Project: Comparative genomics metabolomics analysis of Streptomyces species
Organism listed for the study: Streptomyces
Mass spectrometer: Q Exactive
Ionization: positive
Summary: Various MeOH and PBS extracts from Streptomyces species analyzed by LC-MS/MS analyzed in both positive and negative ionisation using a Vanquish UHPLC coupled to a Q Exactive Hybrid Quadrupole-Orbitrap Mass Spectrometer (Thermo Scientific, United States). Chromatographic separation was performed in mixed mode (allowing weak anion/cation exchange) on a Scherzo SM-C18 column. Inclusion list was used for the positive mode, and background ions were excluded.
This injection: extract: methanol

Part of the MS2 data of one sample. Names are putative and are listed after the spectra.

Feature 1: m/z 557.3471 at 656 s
81.0705 : 4106 C6H9+
83.0497 : 9839 C5H7O+
91.0547 : 4541 C7H7+
93.0704 : 10000 C7H9+
95.0497 : 3389 C6H7O+
95.0860 : 6274 C7H11+
105.0702 : 5513 C8H9+
107.0860 : 7666 C8H11+
109.0651 : 5068 C7H9O+
109.1015 : 6294 C8H13+
111.0806 : 3091
119.0858 : 5073 C9H11+
121.0649 : 4619 C8H9O+
121.1014 : 3967 C9H13+
123.0807 : 6289 C8H11O+
125.0964 : 3811
127.0391 : 5112 C6H7O3+
133.1013 : 5200 C10H13+
135.0805 : 4907 C9H11O+
137.0963 : 3584 C9H13O+
145.1013 : 4219 C11H13+
149.0963 : 3242 C10H13O+
151.0752 : 2820 C9H11O2+
159.1165 : 2898 C12H15+
161.0960 : 4084 C11H13O+
163.1117 : 3530 C11H15O+
173.1324 : 2766 C13H17+
215.1429 : 3706 C15H19O+
Feature 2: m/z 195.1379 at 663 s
72.0814 : 1589
81.0341 : 2467 C5H5O+
81.0705 : 4424 C6H9+
83.0862 : 2571 C6H11+
93.0703 : 1334 C7H9+
95.0860 : 10000 C7H11+
97.0652 : 1143 C6H9O+ (C6H10O lost)
105.0703 : 1481 C8H9+ (C4H10O2 lost)
107.0858 : 1875 C8H11+ (C4H8O2 lost)
109.0288 : 1364 C6H5O2+ (C6H14 lost)
109.0651 : 1317 C7H9O+ (C5H10O lost)
109.1015 : 5962 C8H13+ (C4H6O2 lost)
111.0444 : 3022 C6H7O2+ (C6H12 lost)
111.0808 : 1284 C7H11O+ (C5H8O lost)
113.0601 : 1079 C6H9O2+ (C6H10 lost)
119.0858 : 1553 C9H11+ (C3H8O2 lost)
121.1015 : 1649 C9H13+ (C3H6O2 lost)
123.0806 : 8188 C8H11O+ (C4H8O lost)
123.1170 : 2144 C9H15+ (C3H4O2 lost)
137.0963 : 2184 C9H13O+ (C3H6O lost)
137.1324 : 2070 C10H17+ (C2H2O2 lost)
139.1118 : 1095 C9H15O+ (C3H4O lost)
141.0701 : 1542
151.1485 : 3076 C11H19+ (CO2 lost)
161.1325 : 1797
168.0779 : 1234
179.0865 : 1184
179.1432 : 3359
Feature 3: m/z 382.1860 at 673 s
81.0341 : 3391 C5H5O+
81.0705 : 1271 C6H9+
88.0398 : 2781 C3H6NO2+
93.0704 : 2644 C7H9+
95.0860 : 6177 C7H11+
112.0396 : 1986 C5H6NO2+
121.0650 : 2135 C8H9O+
123.0806 : 7935 C8H11O+
126.0551 : 1188 C6H8NO2+
138.0186 : 10000 C6H4NO3+
138.0913 : 1821 C8H12NO+
154.0499 : 2478 C7H8NO3+
156.0291 : 2126 C6H6NO4+
156.1021 : 1114 C8H14NO2+
163.0753 : 1567 C10H11O2+
176.0706 : 2111 C10H10NO2+
191.0703 : 1698 C11H11O3+
194.0813 : 1525 C10H12NO3+
198.1125 : 2122 C10H16NO3+
202.1071 : 3271 C9H16NO4+
204.1019 : 1655 C12H14NO2+
213.0370 : 1407
232.0968 : 7769 C13H14NO3+
242.1022 : 9502 C11H16NO5+
288.1077 : 1730 C12H18NO7+ (C7H10 lost)
318.1698 : 4167 C18H24NO4+ (CH2O2 + H2O lost)
364.1753 : 7534 C19H26NO6+ (H2O lost)
382.1852 : 1423 C19H28NO7+ precursor
Feature 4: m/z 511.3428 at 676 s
79.0548 : 1920 C6H7+
81.0705 : 4066 C6H9+
91.0549 : 2069 C7H7+
93.0702 : 2318 C7H9+
95.0499 : 1942 C6H7O+
95.0861 : 4825 C7H11+
105.0703 : 4440 C8H9+
107.0860 : 5535 C8H11+
109.0653 : 2671 C7H9O+
109.1013 : 2675 C8H13+
111.0809 : 1742 C7H11O+
119.0493 : 1584 C8H7O+
119.0857 : 2599 C9H11+
121.1014 : 3794 C9H13+
123.0424 : 1669
123.0811 : 1935 C8H11O+
123.1172 : 1644 C9H15+
125.0963 : 2581 C8H13O+
127.0729 : 3284
133.1008 : 2080 C10H13+
135.0804 : 5577 C9H11O+
135.1172 : 1609 C10H15+
139.1117 : 6328 C9H15O+
159.1171 : 1606 C12H15+
163.1120 : 1407 C11H15O+
167.1063 : 2333 C10H15O2+
185.1174 : 10000 C10H17O3+
470.1555 : 1501
Feature 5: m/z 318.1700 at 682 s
91.0547 : 404 C7H7+
105.0703 : 1229 C8H9+
110.0604 : 420 C6H8NO+
117.0701 : 679 C9H9+
143.0856 : 570 C11H11+
145.0892 : 386
145.1009 : 1882 C11H13+
159.1045 : 410
162.0186 : 424
173.0840 : 304
174.1277 : 1650 C12H16N+
180.0292 : 900 C8H6NO4+
187.0990 : 382
202.1226 : 10000 C13H16NO+
208.0241 : 543
277.1782 : 376
318.1731 : 689 C18H24NO4+ precursor
Feature 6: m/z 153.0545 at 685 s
79.0548 : 922 C6H7+ (C2H2O3 lost)
81.0704 : 508 C6H9+ (C2O3 lost)
83.0497 : 10000 C5H7O+ (C3H2O2 lost)
83.0862 : 341
89.0025 : 712
91.0547 : 526 C7H7+ (CH2O3 lost)
93.0704 : 1349
95.0497 : 515 C6H7O+ (C2H2O2 lost)
95.0860 : 915
97.0653 : 1016 C6H9O+ (C2O2 lost)
98.0076 : 557
107.0495 : 349
107.0859 : 2654
109.0651 : 436 C7H9O+ (CO2 lost)
109.1015 : 861
111.0444 : 1134 C6H7O2+ (C2H2O lost)
111.0808 : 1716
125.0235 : 318
125.0962 : 1011
135.0807 : 463
135.1169 : 690
153.0547 : 1898 C8H9O3+ precursor
Feature 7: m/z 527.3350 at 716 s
79.0550 : 3135 C6H7+
81.0704 : 5869 C6H9+
83.0497 : 7046 C5H7O+
91.0548 : 5259 C7H7+
93.0704 : 10000 C7H9+
95.0860 : 8760 C7H11+
105.0702 : 8179 C8H9+
107.0859 : 8857 C8H11+
109.0652 : 6387 C7H9O+
109.1013 : 4111 C8H13+
119.0857 : 7451 C9H11+
121.0651 : 6484 C8H9O+
121.1013 : 5566 C9H13+
123.0804 : 4192 C8H11O+
125.0961 : 3386
127.0393 : 3867
133.1014 : 5308 C10H13+
135.0804 : 5161 C9H11O+
141.0912 : 3967
145.1009 : 3391 C11H13+
147.1171 : 4387 C11H15+
149.0964 : 4006 C10H13O+
159.1168 : 4053 C12H15+
161.0963 : 3728 C11H13O+
163.1118 : 4849 C11H15O+
171.1161 : 3364
189.1273 : 3335 C13H17O+
527.3347 : 5732 C32H47O6+ precursor
Feature 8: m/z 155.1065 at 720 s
71.0134 : 5889 C3H3O2+ (C6H12 lost)
71.0498 : 523 C4H7O+ (C5H8O lost)
71.0862 : 190
72.9378 : 497
79.0548 : 198
81.0341 : 678 C5H5O+ (C4H10O lost)
81.0705 : 532 C6H9+ (C3H6O2 lost)
83.0861 : 290 C6H11+ (C3H4O2 lost)
85.0289 : 263 C4H5O2+ (C5H10 lost)
85.1017 : 224
90.9482 : 262
93.0703 : 213
95.0496 : 448 C6H7O+ (C3H8O lost)
95.0860 : 613 C7H11+ (C2H4O2 lost)
97.0652 : 238 C6H9O+ (C3H6O lost)
98.9847 : 244
99.0445 : 2527 C5H7O2+ (C4H8 lost)
109.1015 : 567 C8H13+ (CH2O2 lost)
111.0443 : 181
113.0600 : 3562 C6H9O2+ (C3H6 lost)
113.9640 : 534
127.0754 : 263 C7H11O2+ (C2H4 lost)
131.9743 : 368
155.1066 : 10000 C9H15O2+ precursor
Feature 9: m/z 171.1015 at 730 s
71.0499 : 3545 C4H7O+
73.0655 : 10000 C4H9O+ (C5H6O2 lost)
79.0549 : 511 C6H7+ (C3H8O3 lost)
81.0705 : 502 C6H9+ (C3H6O3 lost)
83.0498 : 1097 C5H7O+ (C4H8O2 lost)
83.0861 : 803 C6H11+ (C3H4O3 lost)
87.0446 : 801 C4H7O2+ (C5H8O lost)
93.0704 : 446 C7H9+ (C2H6O3 lost)
95.0862 : 361
97.0653 : 456 C6H9O+ (C3H6O2 lost)
97.1017 : 411 C7H13+ (C2H2O3 lost)
99.0445 : 9624 C5H7O2+ (C4H8O lost)
101.0601 : 696 C5H9O2+ (C4H6O lost)
107.0859 : 2676 C8H11+ (CH2O2 + H2O lost)
109.1015 : 1458 C8H13+ (CH2O3 lost)
111.0808 : 851 C7H11O+ (C2H4O2 lost)
117.0549 : 1167 C5H9O3+ (C4H6 lost)
125.0963 : 4319 C8H13O+ (CH2O2 lost)
128.0621 : 334
135.1169 : 425
143.0856 : 845
143.1067 : 336
153.0910 : 844 C9H13O2+ (H2O lost)
156.0935 : 1710
171.1015 : 1815 C9H15O3+ precursor
Feature 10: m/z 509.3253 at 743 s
81.0705 : 4517 C6H9+
83.0498 : 9404 C5H7O+
91.0547 : 4023 C7H7+
93.0704 : 6729 C7H9+
95.0860 : 7637 C7H11+
105.0703 : 5889 C8H9+
107.0859 : 10000 C8H11+
109.0652 : 4148 C7H9O+
109.1016 : 4011 C8H13+
119.0858 : 7329 C9H11+
121.0651 : 4072 C8H9O+
121.1014 : 6978 C9H13+
123.0805 : 4802 C8H11O+
131.0855 : 4834 C10H11+
133.1014 : 5747 C10H13+
135.0806 : 4666 C9H11O+
145.1012 : 5342 C11H13+
149.0961 : 4258 C10H13O+
159.1171 : 5034 C12H15+
161.0963 : 3657 C11H13O+
163.1119 : 4250
167.0703 : 3276
171.1169 : 3384 C13H15+
173.1327 : 6084 C13H17+
187.1120 : 5459
189.1276 : 3364
201.1272 : 3955
509.3251 : 7544 C32H45O5+ precursor
Feature 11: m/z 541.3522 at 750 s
79.0550 : 2979 C6H7+
81.0705 : 6143 C6H9+
83.0497 : 8394 C5H7O+
91.0547 : 3931 C7H7+
93.0705 : 7529 C7H9+
95.0498 : 4692 C6H7O+
95.0861 : 10000 C7H11+
99.0811 : 3801 C6H11O+
105.0702 : 7319 C8H9+
107.0860 : 9229 C8H11+
108.0892 : 3840
109.0653 : 6460 C7H9O+
109.1015 : 4067 C8H13+
119.0859 : 6367 C9H11+
121.0650 : 3813 C8H9O+
121.1015 : 4958 C9H13+
123.0807 : 4795 C8H11O+
133.1012 : 6055 C10H13+
135.0808 : 3774 C9H11O+
135.1170 : 3721 C10H15+
137.0963 : 5098 C9H13O+
145.1016 : 4592 C11H13+
147.1170 : 3679 C11H15+
159.1176 : 2969 C12H15+
161.0961 : 5571 C11H13O+
162.0995 : 3438
163.1134 : 2876
173.1326 : 3447 C13H17+
Feature 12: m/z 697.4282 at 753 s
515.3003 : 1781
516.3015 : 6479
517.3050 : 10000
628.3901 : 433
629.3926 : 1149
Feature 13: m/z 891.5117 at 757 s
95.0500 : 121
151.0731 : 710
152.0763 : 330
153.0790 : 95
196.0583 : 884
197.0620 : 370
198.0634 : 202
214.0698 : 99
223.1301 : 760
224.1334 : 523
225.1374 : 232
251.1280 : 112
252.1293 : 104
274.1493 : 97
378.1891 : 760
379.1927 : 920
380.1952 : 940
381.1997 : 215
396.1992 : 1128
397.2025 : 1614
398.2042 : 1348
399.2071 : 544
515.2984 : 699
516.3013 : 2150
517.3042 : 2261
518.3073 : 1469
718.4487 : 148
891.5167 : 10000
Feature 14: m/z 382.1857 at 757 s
81.0342 : 3894 C5H5O+
81.0705 : 1248 C6H9+
88.0399 : 2751 C3H6NO2+
93.0704 : 3318 C7H9+
95.0860 : 6035 C7H11+
97.0653 : 1350 C6H9O+
112.0396 : 1614 C5H6NO2+
121.0650 : 1616 C8H9O+
123.0807 : 9390 C8H11O+
128.0343 : 1377 C5H6NO3+
138.0187 : 7397 C6H4NO3+
138.0914 : 5054 C8H12NO+
154.0499 : 2103 C7H8NO3+
156.0291 : 4138 C6H6NO4+
163.0754 : 1205 C10H11O2+
176.0705 : 2360 C10H10NO2+
194.0813 : 1368 C10H12NO3+
198.1126 : 1772 C10H16NO3+
202.1073 : 2754 C9H16NO4+
204.1021 : 1581 C12H14NO2+
214.1066 : 1918
232.0969 : 10000 C13H14NO3+
242.1023 : 4399 C11H16NO5+
252.0864 : 2576 C12H14NO5+
270.0974 : 1919 C12H16NO6+
318.1700 : 2712 C18H24NO4+ (CH2O2 + H2O lost)
346.1648 : 3264 C19H24NO5+ (2 H2O lost)
364.1753 : 5386 C19H26NO6+ (H2O lost)
Feature 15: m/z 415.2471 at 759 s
79.0548 : 1700 C6H7+
81.0705 : 3379 C6H9+
91.0547 : 2354 C7H7+
93.0704 : 4675 C7H9+
95.0497 : 4526 C6H7O+
95.0860 : 4001 C7H11+
105.0703 : 5220 C8H9+
107.0859 : 4473 C8H11+
109.0652 : 4429 C7H9O+
109.1016 : 3508 C8H13+
119.0858 : 10000 C9H11+
121.0651 : 2939 C8H9O+
121.1013 : 2808 C9H13+
123.0806 : 2377 C8H11O+
131.0857 : 2173 C10H11+
133.1013 : 4578 C10H13+
135.1169 : 1881 C10H15+
137.0963 : 1490 C9H13O+
143.0855 : 2605 C11H11+
145.1012 : 3779 C11H13+
149.0960 : 2177 C10H13O+
151.1117 : 1617
161.0961 : 6245 C11H13O+
171.1166 : 1567 C13H15+
173.1326 : 2314
179.1067 : 1569
207.1015 : 1709
219.1380 : 1882
Feature 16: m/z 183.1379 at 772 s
71.0134 : 6787 C3H3O2+
71.0498 : 549 C4H7O+
71.0862 : 329 C5H11+
79.0548 : 393 C6H7+
81.0341 : 579 C5H5O+
81.0705 : 1798 C6H9+
83.0497 : 387 C5H7O+
83.0861 : 261
93.0703 : 467 C7H9+ (C4H10O2 lost)
95.0496 : 484 C6H7O+ (C5H12O lost)
95.0860 : 1506 C7H11+ (C4H8O2 lost)
97.0652 : 278 C6H9O+ (C5H10O lost)
97.1015 : 464 C7H13+ (C4H6O2 lost)
99.0445 : 1472 C5H7O2+ (C6H12 lost)
105.0702 : 211
109.0650 : 241
109.1013 : 253
113.0600 : 2883 C6H9O2+ (C5H10 lost)
113.9639 : 364
118.9675 : 745
121.1012 : 211
123.0808 : 245
127.0754 : 1100 C7H11O2+ (C4H8 lost)
131.9743 : 247
183.1380 : 10000 C11H19O2+ precursor
Feature 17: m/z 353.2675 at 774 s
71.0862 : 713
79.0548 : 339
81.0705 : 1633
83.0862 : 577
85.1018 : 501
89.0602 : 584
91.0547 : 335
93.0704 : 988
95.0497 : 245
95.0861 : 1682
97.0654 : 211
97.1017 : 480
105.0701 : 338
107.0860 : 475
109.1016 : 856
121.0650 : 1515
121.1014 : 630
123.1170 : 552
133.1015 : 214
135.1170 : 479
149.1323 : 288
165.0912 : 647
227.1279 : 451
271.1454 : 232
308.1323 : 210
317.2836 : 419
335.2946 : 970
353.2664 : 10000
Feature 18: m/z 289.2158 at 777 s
79.0548 : 1879 C6H7+
81.0705 : 4924 C6H9+
83.0861 : 878 C6H11+
91.0547 : 1625 C7H7+
93.0704 : 3645 C7H9+
95.0497 : 927 C6H7O+
95.0860 : 4578 C7H11+
105.0703 : 1760 C8H9+
107.0859 : 2842 C8H11+
109.1016 : 1654 C8H13+
119.0857 : 1726 C9H11+
121.0651 : 1741 C8H9O+
121.1014 : 1893 C9H13+
123.0806 : 785 C8H11O+
131.0857 : 972 C10H11+
133.1013 : 1418 C10H13+
135.1169 : 1318 C10H15+
137.0962 : 821 C9H13O+
145.1012 : 1241 C11H13+
147.1168 : 1112 C11H15+
149.1325 : 791 C11H17+
159.1169 : 741 C12H15+
161.1325 : 1417 C12H17+
173.1325 : 1118 C13H17+
187.1480 : 819 C14H19+
243.2108 : 2117 C18H27+ (CH2O2 lost)
261.2212 : 7798 C18H29O+ (CO lost)
289.2160 : 10000 C19H29O2+ precursor
Feature 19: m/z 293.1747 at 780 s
81.0705 : 10000 C6H9+
83.0861 : 2737 C6H11+
85.0654 : 2393 C5H9O+
93.0704 : 4060 C7H9+
95.0860 : 8457 C7H11+
105.0703 : 2563 C8H9+
107.0859 : 6172 C8H11+
109.0651 : 7305 C7H9O+
109.1016 : 6382 C8H13+
119.0858 : 3162 C9H11+
121.0650 : 1951 C8H9O+
121.1014 : 6216 C9H13+
123.0807 : 6719 C8H11O+
123.1170 : 4355 C9H15+
125.0964 : 1952 C8H13O+
131.0856 : 1619 C10H11+
133.1012 : 2617 C10H13+
135.1168 : 1935 C10H15+
137.1326 : 1576 C10H17+
145.1014 : 2039 C11H13+
147.1168 : 2568 C11H15+
149.0235 : 5938 C8H5O3+
149.0962 : 2610 C10H13O+
153.0544 : 2952 C8H9O3+
161.1327 : 1831 C12H17+
173.1322 : 1617 C13H17+
187.1477 : 1750 C14H19+
189.1274 : 1742 C13H17O+
Feature 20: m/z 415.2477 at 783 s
81.0705 : 4023 C6H9+
91.0547 : 2639 C7H7+
93.0704 : 4824 C7H9+
95.0496 : 6899 C6H7O+
95.0860 : 4487 C7H11+
105.0702 : 5508 C8H9+
107.0859 : 6274 C8H11+
109.0651 : 6260 C7H9O+
109.1015 : 4619 C8H13+
119.0858 : 6533 C9H11+
121.0650 : 5156 C8H9O+
121.1014 : 3647 C9H13+
123.0807 : 3755 C8H11O+
131.0857 : 2571 C10H11+
133.1012 : 6406 C10H13+
135.1169 : 1907 C10H15+
143.0856 : 3865 C11H11+
145.1012 : 4734 C11H13+
149.0961 : 3030 C10H13O+
151.1118 : 2195 C10H15O+
153.0547 : 2089 C8H9O3+
161.0961 : 10000 C11H13O+
171.1168 : 2009 C13H15+
173.1325 : 3088 C13H17+
179.1067 : 2588 C11H15O2+
189.1274 : 2104 C13H17O+
207.1014 : 2251 C12H15O3+
219.1380 : 2703 C14H19O2+
Feature 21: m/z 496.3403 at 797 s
71.0860 : 301
86.0970 : 3171 C5H12N+
89.0603 : 593
95.0860 : 413 C7H11+
101.0598 : 319
104.1074 : 8364 C5H14NO+
125.0000 : 1666 C2H6O4P+
184.0734 : 10000 C5H15NO4P+
478.3286 : 940 C24H49NO6P+ (H2O lost)
496.3402 : 2617 C24H51NO7P+ precursor
Feature 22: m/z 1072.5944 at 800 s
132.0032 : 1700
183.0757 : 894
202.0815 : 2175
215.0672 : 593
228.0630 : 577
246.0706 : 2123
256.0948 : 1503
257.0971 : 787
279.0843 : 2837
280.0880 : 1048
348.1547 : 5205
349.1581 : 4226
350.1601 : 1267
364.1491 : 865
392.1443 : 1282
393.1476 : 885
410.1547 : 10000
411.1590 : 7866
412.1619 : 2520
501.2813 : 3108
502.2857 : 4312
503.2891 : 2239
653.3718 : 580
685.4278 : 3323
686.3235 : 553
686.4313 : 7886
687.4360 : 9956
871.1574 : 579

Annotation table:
1 (557.3471): Level 3: related to the [M+H]+ ion of Alisol C monoacetate, CC(=O)OC(CC(C)C1=C2CC(O)C3C4(C)CCC(=O)C(C)(C)C4CCC3(C)C2(C)CC1=O)C1OC1(C)C, with +CO (+27.9949 Da). So [M+H]+ of C33H48O7. The scaffold is a hypothesis.
2 (195.1379): Composition C12H19O2+; not identified further.
3 (382.1860): C19H28NO7+; most likely C19H27NO7 as [M+H]+. No structure assigned. Confidence 0.97.
4 (511.3428): Composition C32H47O5+; not identified further.
5 (318.1700): Composition C18H24NO4+; not identified further. Confidence 0.98.
6 (153.0545): Composition C8H9O3+; not identified further.
7 (527.3350): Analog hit: Cucurbitacin IIb | CC(C)(O)CCC(=O)C(C)(O)C1C(O)CC2(C)C3CC=C4C(CC(O)C(O)C4(C)C)C3(C)C(=O)CC12C | [M+H-2H2O]+ | delta +42.0106 | +C2H2O. Ion formula C32H47O6+. Treat the relationship as a lead only.
8 (155.1065): Composition C9H15O2+; not identified further.
9 (171.1015): Composition C9H15O3+; not identified further.
10 (509.3253): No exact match. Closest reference: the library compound, C#CCOC(=O)C1(C)CCC2(C)CCC3(C)C(=C2C1)CC(=O)C1C2(C)CCC(OC(C)=O)C(C)(C)C2CCC13C ([M+H]+ 551.3731), shifted by -42.0470 (-C3H6). Likely C32H44O5, observed as [M+H]+. The scaffold is a hypothesis.
11 (541.3522): Composition C33H49O6+; not identified further.
12 (697.4282): No confident match or formula.
13 (891.5117): No confident match or formula.
14 (382.1857): C19H28NO7+; most likely C19H27NO7 as [M+H]+. No structure assigned.
15 (415.2471): Level 3: related to the [M+H]+ ion of Atranone B, COC1=C(C(C)C)C2CC=C(C)C3OC(C)(O)C4C(=O)OC(=C(C)CCC2(C)OC1=O)C34, with -O2 (-31.9898 Da). That gives C25H34O5 ([M+H]+). The link is tentative.
16 (183.1379): Composition C11H19O2+; not identified further. Confidence 1.00.
17 (353.2675): Not annotated.
18 (289.2158): Composition C19H29O2+; not identified further. Confidence 1.00.
19 (293.1747): Composition C17H25O4+; not identified further. Confidence 1.00.
20 (415.2477): Composition C25H35O5+; not identified further.
21 (496.3403): Lipid: LPC 16:0 (C24H50NO7P, [M+H]+). The spectrum gives chain length, not branching or attachment site.
22 (1072.5944): Unassigned.
